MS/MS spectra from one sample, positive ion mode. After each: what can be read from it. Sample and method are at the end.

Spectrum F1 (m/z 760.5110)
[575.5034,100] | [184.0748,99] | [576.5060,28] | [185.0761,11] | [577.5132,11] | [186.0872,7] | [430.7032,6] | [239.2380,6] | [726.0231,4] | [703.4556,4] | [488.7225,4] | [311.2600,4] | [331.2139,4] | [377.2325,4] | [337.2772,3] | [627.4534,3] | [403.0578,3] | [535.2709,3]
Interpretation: Lipid: PS 34:2 (C40H74NO10P, [M+H]+). Retention 7.5 min.
Annotated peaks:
- m/z 575.5034 C37H67O4+ (loss of C3H8NO6P)
- m/z 703.4556 C37H68O10P+ (loss of C3H7N)

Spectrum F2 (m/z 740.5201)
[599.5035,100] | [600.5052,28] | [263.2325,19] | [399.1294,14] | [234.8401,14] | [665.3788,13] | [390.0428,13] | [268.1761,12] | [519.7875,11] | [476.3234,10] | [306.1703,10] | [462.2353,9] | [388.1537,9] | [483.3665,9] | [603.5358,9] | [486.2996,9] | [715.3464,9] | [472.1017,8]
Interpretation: Lipid: PE 36:4 (C41H74NO8P, [M+H]+). Retention 7.6 min.
Annotated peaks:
- m/z 306.1703 C17H24NO4+
- m/z 486.2996 C25H45NO6P+
- m/z 599.5035 C39H67O4+ (loss of C2H8NO4P)
- m/z 603.5358 C39H71O4+ (loss of C2H4NO4P)

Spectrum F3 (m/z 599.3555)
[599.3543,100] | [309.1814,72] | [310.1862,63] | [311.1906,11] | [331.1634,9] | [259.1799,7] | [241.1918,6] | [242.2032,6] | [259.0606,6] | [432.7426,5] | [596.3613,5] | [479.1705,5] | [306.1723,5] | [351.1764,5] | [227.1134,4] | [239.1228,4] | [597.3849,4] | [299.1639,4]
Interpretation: No annotation. Retention 7.2 min.

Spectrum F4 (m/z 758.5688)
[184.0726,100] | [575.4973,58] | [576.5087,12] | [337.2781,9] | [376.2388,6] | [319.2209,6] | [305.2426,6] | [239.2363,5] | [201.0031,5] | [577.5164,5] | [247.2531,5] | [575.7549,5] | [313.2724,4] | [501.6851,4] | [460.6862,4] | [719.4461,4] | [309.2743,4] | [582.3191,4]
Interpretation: [M+H]+ of PC 34:2, C42H80NO8P (rule-based lipid annotation). Retention 7.5 min.
Annotated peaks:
- m/z 184.0726 C5H15NO4P+
- m/z 239.2363 C16H31O+
- m/z 313.2724 C19H37O3+
- m/z 576.5087 C33H71NO4P+ (loss of C9H10O4)
- m/z 577.5164 C37H69O4+ (loss of C5H12NO4P)

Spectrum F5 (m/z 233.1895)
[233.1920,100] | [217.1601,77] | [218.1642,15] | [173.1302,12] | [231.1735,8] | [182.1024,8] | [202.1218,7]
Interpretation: No annotation. Retention 7.2 min.

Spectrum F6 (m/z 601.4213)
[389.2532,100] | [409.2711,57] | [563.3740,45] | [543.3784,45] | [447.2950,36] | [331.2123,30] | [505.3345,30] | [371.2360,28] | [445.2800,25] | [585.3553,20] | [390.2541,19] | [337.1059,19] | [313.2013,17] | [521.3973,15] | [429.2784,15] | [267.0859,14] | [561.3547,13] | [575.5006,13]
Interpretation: Not annotated. Retention 8.4 min.

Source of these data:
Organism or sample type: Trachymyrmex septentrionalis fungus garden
Mass spectrometer: maXis
Method: C18 reversed phase, ESI, maXis Q-TOF
Extract: dichloromethane/methanol
Material: fungus garden
Data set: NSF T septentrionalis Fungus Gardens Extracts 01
